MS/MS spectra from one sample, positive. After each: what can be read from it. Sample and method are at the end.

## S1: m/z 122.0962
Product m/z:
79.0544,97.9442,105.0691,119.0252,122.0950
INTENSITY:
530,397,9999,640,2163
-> Composition C8H12N+; not identified further. Likely class: Benzene and substituted derivatives. Retention 5.5 min.
Annotated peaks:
  122.0950 = precursor
  105.0691 = C8H9+ (loss of NH3)
  79.0544 = C6H7+ (loss of C2H5N)

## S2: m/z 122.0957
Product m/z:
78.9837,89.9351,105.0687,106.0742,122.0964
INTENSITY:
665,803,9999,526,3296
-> Composition C8H12N+; not identified further. Retention 5.5 min.
Annotated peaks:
  122.0964 = precursor
  105.0687 = C8H9+ (loss of NH3)

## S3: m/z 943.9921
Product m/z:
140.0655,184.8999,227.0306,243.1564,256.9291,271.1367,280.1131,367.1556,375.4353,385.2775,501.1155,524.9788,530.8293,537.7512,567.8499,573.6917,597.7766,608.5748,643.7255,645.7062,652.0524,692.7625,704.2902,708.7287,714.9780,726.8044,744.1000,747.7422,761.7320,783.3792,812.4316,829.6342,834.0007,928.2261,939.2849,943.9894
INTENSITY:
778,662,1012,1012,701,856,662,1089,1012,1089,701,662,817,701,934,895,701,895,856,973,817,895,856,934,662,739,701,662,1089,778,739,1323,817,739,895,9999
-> Unassigned. Retention 5.5 min.

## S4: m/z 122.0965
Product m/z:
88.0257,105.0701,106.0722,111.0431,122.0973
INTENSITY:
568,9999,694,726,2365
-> Composition C8H12N+; not identified further. Retention 5.4 min.
Annotated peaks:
  122.0973 = precursor
  105.0701 = C8H9+ (loss of NH3)

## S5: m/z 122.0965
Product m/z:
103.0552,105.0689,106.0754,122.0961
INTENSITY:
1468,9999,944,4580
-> Composition C8H12N+; not identified further. Retention 5.4 min.
Annotated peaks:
  122.0961 = precursor
  105.0689 = C8H9+ (loss of NH3)

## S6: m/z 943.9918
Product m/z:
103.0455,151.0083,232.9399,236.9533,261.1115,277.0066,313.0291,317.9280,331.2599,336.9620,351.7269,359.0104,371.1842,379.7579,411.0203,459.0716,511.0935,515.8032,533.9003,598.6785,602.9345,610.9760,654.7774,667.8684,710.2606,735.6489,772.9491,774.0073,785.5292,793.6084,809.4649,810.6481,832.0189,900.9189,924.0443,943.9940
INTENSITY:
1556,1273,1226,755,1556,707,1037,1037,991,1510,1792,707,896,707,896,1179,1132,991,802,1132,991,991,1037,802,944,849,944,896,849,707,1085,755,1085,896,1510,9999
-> No confident match or formula. Retention 5.5 min.

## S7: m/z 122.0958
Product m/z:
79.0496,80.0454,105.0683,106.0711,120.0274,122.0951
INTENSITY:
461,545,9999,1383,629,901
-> Composition C8H12N+; not identified further. Retention 5.4 min.
Annotated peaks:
  122.0951 = precursor
  105.0683 = C8H9+ (loss of NH3)

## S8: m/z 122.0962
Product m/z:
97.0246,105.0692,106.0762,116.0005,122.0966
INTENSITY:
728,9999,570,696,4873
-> Composition C8H12N+; not identified further. Retention 5.5 min.
Annotated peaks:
  122.0966 = precursor
  105.0692 = C8H9+ (loss of NH3)

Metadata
Study organism: Homo sapiens
Instrument: maXis
Material: culture supernatant
Extract: SPE, 100% methanol elution
Strain: Fusobacterium nucleatum subsp. polymorphum F0401
Method: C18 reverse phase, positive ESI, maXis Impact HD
Medium: tryptic soy broth
Setting: anaerobic
Dataset: HMP cultures full set
Tags: bacteria, cultures, gut
MassIVE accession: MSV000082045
